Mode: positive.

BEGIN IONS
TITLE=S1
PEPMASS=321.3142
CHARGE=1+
56.9793 2
67.0536 3 C5H7+
69.0694 5 C5H9+
75.0776 2
81.0692 9 C6H9+
83.0847 11 C6H11+
85.1003 2 C6H13+
95.0848 12 C7H11+
97.1003 17 C7H13+
106.0251 2
109.1004 10 C8H13+
111.0791 4 C7H11O+
111.1160 8 C8H15+
114.9121 2
121.1001 4 C9H13+
123.1159 10 C9H15+ (C13H26O lost)
125.1317 4 C9H17+ (C13H24O lost)
131.0463 2
135.1156 6 C10H15+ (C12H26O lost)
137.1313 2 C10H17+ (C12H24O lost)
149.1315 8 C11H17+ (C11H24O lost)
163.1471 5 C12H19+ (C10H22O lost)
191.1759 2
205.1972 3
231.2283 2
242.7685 2
303.3027 25 C22H39+ (H2O lost)
321.3132 100 precursor
END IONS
The ion is C22H41O+. Likely class: Fatty Acyls. Elutes at 693 s.

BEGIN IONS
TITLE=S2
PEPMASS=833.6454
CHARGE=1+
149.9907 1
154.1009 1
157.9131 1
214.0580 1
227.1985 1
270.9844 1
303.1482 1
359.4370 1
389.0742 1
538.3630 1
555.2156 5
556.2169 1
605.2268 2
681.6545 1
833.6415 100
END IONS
No confident match or formula. Elutes at 707 s.

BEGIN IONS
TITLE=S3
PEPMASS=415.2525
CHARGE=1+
87.0433 6 C4H7O2+
89.0589 100 C4H9O2+
119.0848 5
130.0852 4
133.0851 84 C6H13O3+
177.1111 15 C8H17O4+
END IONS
Formula C18H38O10, ion [M+H]+. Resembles Nonaethylene glycol (OCCOCCOCCOCCOCCOCCOCCOCCOCCO) but not peak for peak; possibly an isomer. Compound class: Organic oxygen compounds > Organooxygen compounds. Elutes at 620 s.

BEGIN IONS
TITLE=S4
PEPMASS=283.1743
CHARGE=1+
89.0589 100 C4H9O2+ (*CCOCCO)
107.0695 5
133.0850 73 C6H13O3+ (*CCOCCOCCO)
177.1111 14 C8H17O4+ (*CCOCCOCCOCCO)
239.1473 4 C10H23O6+ (C2H4O lost)
END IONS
[M+H]+, C12H26O7, OCCOCCOCCOCCOCCOCCO, Hexaethylene glycol [level 2]. (Organic oxygen compounds > Organooxygen compounds). Elutes at 654 s.

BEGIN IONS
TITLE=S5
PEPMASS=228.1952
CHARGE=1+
67.0536 8 C5H7+ (C8H19NO2 lost)
69.0697 7 C5H9+ (C8H17NO2 lost)
81.0691 16 C6H9+ (C7H17NO2 lost)
83.0847 27 C6H11+ (C7H15NO2 lost)
93.0694 5 C7H9+ (C6H17NO2 lost)
95.0847 58 C7H11+ (C6H15NO2 lost)
97.0643 6 C6H9O+ (C7H17NO lost)
97.1003 29 C7H13+ (C6H13NO2 lost)
107.0855 7 C8H11+ (C5H15NO2 lost)
109.1003 61 C8H13+ (C5H13NO2 lost)
111.0797 12 C7H11O+ (C6H15NO lost)
111.1163 5 C8H15+ (C5H11NO2 lost)
119.0847 11 C9H11+ (C4H15NO2 lost)
121.1005 4 C9H13+ (C4H13NO2 lost)
123.0801 6 C8H11O+ (C5H15NO lost)
123.1162 8 C9H15+ (C4H11NO2 lost)
125.0957 5 C8H13O+ (C5H13NO lost)
129.0904 8 C7H13O2+ (C6H13N lost)
133.1000 18 C10H13+ (C3H13NO2 lost)
137.0953 10
141.0905 5 C8H13O2+ (C5H13N lost)
147.1160 11 C11H15+ (C2H11NO2 lost)
149.1320 10 C11H17+ (C2H9NO2 lost)
151.1109 8 C10H15O+ (C3H11NO lost)
151.1470 14 C11H19+ (C2H7NO2 lost)
155.1061 4 C9H15O2+ (C4H11N lost)
175.1471 100 C13H19+ (2 H2O + NH3 lost)
193.1576 51 C13H21O+ (H2O + NH3 lost)
210.1839 91 C13H24NO+ (H2O lost)
211.1684 19 C13H23O2+ (NH3 lost)
228.1972 53 precursor
END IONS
The ion is C13H26NO2+. Likely class: Fatty Acyls. Elutes at 644 s.

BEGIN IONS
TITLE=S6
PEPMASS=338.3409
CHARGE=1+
69.0693 13
71.0849 9
81.0692 13 C6H9+
83.0848 24 C6H11+
85.1005 9 C6H13+
95.0848 20 C7H11+
97.0641 8 C6H9O+
97.1004 32 C7H13+
100.0749 12 C5H10NO+
109.1004 18 C8H13+
111.0796 11 C7H11O+
111.1161 23 C8H15+
114.0906 20 C6H12NO+
121.1004 14 C9H13+
123.1160 12 C9H15+
125.0953 10 C8H13O+
125.1317 10 C9H17+
128.1062 17 C7H14NO+
135.1160 22 C10H15+
137.1317 7 C10H17+
139.1109 10 C9H15O+ (C13H29N lost)
142.1219 13 C8H16NO+ (C14H28 lost)
149.1316 20 C11H17+ (C11H27NO lost)
153.1265 8 C10H17O+ (C12H27N lost)
156.1374 11 C9H18NO+ (C13H26 lost)
163.1472 14 C12H19+ (C10H25NO lost)
170.1529 8 C10H20NO+ (C12H24 lost)
177.1628 9 C13H21+ (C9H23NO lost)
184.1688 8 C11H22NO+ (C11H22 lost)
198.1841 7 C12H24NO+ (C10H20 lost)
212.1997 8 C13H26NO+ (C9H18 lost)
303.3030 48 C22H39+ (H2O + NH3 lost)
304.3064 8
321.3133 43 C22H41O+ (NH3 lost)
322.3168 7
338.3399 100 precursor
END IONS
[M+H]+ of FA 22:1 amide, C22H43NO; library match, given at the level the spectrum supports. Double-bond position and branching are not determined. Class: fatty acid amide. Elutes at 693 s.

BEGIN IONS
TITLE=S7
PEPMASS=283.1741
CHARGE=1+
89.0590 100 C4H9O2+ (*CCOCCO)
107.0695 7
130.0853 4
133.0851 77 C6H13O3+ (*CCOCCOCCO)
177.1111 13 C8H17O4+ (*CCOCCOCCOCCO)
239.1475 5 C10H23O6+ (C2H4O lost)
283.1733 17 precursor
END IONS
Level 2: Hexaethylene glycol | C12H26O7 | [M+H]+ | OCCOCCOCCOCCOCCOCCO. Compound class: Organic oxygen compounds > Organooxygen compounds. Elutes at 627 s.

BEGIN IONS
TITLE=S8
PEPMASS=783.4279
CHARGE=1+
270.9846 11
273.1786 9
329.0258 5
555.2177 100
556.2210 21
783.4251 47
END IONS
Unassigned. Elutes at 766 s.

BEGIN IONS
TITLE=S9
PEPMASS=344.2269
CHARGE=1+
89.0589 69 C4H9O2+ (*CCOCCO)
133.0850 100 C6H13O3+ (*CCOCCOCCO)
177.1109 24 C8H17O4+ (*CCOCCOCCOCCO)
239.1482 5 C10H23O6+ (*OCCOCCOCCOCCOCCO)
327.1992 25 C14H31O8+ (NH3 lost)
END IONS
[M+NH4]+ of C14H30O8: heptaethylene glycol, OCCOCCOCCOCCOCCOCCOCCO. Likely class: Organooxygen compounds. Elutes at 672 s.
Ranked candidates for C14H30O8 [M+NH4]+: heptaethylene glycol, OCCOCCOCCOCCOCCOCCOCCO 95%; something else 5%

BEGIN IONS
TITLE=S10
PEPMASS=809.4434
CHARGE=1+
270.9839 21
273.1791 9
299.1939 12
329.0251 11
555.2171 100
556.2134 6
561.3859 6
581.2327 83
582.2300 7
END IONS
Unassigned. Elutes at 795 s.

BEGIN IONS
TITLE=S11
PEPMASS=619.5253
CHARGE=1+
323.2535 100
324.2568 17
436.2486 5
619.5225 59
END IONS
No confident match or formula. Elutes at 678 s.

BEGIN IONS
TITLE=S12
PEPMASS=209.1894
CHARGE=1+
81.0691 2 C6H9+ (C8H16O lost)
83.0484 2 C5H7O+ (C9H18 lost)
83.0851 1 C6H11+ (C8H14O lost)
95.0848 4 C7H11+ (C7H14O lost)
96.0797 2
97.0639 1 C6H9O+ (C8H16 lost)
107.0852 1 C8H11+ (C6H14O lost)
109.1004 2 C8H13+ (C6H12O lost)
111.0797 3 C7H11O+ (C7H14 lost)
111.1163 1 C8H15+ (C6H10O lost)
121.1008 1 C9H13+ (C5H12O lost)
123.0803 1 C8H11O+ (C6H14 lost)
123.1163 1 C9H15+ (C5H10O lost)
125.0953 5 C8H13O+ (C6H12 lost)
131.0849 1
135.0796 1
135.1159 2 C10H15+ (C4H10O lost)
139.1115 2 C9H15O+ (C5H10 lost)
147.1161 1 C11H15+ (C3H10O lost)
149.1317 2 C11H17+ (C3H8O lost)
151.1478 1 C11H19+ (C3H6O lost)
153.0534 1
153.0906 1
153.1265 9 C10H17O+ (C4H8 lost)
163.1471 1 C12H19+ (C2H6O lost)
166.1347 1
167.1420 12 C11H19O+ (C3H6 lost)
173.1313 2
181.1008 1
191.1060 1
191.1423 2
191.1788 1 C14H23+ (H2O lost)
192.1468 1
209.1887 100 precursor
END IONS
The ion is C14H25O+. Likely class: Organooxygen compounds. Elutes at 652 s.

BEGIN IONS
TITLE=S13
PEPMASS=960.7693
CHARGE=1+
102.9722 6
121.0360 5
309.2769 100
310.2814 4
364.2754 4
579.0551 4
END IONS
Not annotated. Elutes at 645 s.

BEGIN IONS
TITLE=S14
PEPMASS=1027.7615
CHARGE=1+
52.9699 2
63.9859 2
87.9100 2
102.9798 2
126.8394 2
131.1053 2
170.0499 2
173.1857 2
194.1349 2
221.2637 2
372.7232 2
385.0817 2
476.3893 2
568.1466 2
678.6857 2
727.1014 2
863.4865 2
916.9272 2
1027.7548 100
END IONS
No confident match or formula. Elutes at 807 s.

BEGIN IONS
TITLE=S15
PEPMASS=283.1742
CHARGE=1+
89.0590 100 C4H9O2+ (*CCOCCO)
130.0852 5
133.0852 69 C6H13O3+ (*CCOCCOCCO)
177.1116 14 C8H17O4+ (*CCOCCOCCOCCO)
283.1725 13 precursor
END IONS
Putatively Hexaethylene glycol (C12H26O7, [M+H]+): OCCOCCOCCOCCOCCOCCO Isomers are not excluded. Compound class: Organic oxygen compounds / Organooxygen compounds. Elutes at 849 s.

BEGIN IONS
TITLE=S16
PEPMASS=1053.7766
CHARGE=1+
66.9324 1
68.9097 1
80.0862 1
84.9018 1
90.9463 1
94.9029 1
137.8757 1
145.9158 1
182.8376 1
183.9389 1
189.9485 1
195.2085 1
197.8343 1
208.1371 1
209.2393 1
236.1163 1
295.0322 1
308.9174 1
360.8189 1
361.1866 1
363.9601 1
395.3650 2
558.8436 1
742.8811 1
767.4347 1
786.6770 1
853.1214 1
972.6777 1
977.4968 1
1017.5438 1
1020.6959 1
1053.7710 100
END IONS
Unknown. Elutes at 814 s.

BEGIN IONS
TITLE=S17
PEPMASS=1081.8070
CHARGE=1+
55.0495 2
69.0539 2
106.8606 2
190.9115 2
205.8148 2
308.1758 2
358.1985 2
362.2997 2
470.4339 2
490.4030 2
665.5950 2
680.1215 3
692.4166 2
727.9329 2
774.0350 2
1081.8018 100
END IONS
No confident match or formula. Elutes at 795 s.

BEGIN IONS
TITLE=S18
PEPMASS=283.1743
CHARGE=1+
89.0590 100 C4H9O2+ (*CCOCCO)
107.0691 5
130.0851 5
133.0851 83 C6H13O3+ (*CCOCCOCCO)
177.1111 14 C8H17O4+ (*CCOCCOCCOCCO)
239.1477 5 C10H23O6+ (C2H4O lost)
283.1705 17 precursor
END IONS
Putatively Hexaethylene glycol (C12H26O7, [M+H]+): OCCOCCOCCOCCOCCOCCO Regioisomers cannot be ruled out by MS2. Class: Organic oxygen compounds / Organooxygen compounds. Elutes at 629 s.

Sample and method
Source given for the study: environmental samples
Instrument: LTQ Orbitrap Elite
Sample: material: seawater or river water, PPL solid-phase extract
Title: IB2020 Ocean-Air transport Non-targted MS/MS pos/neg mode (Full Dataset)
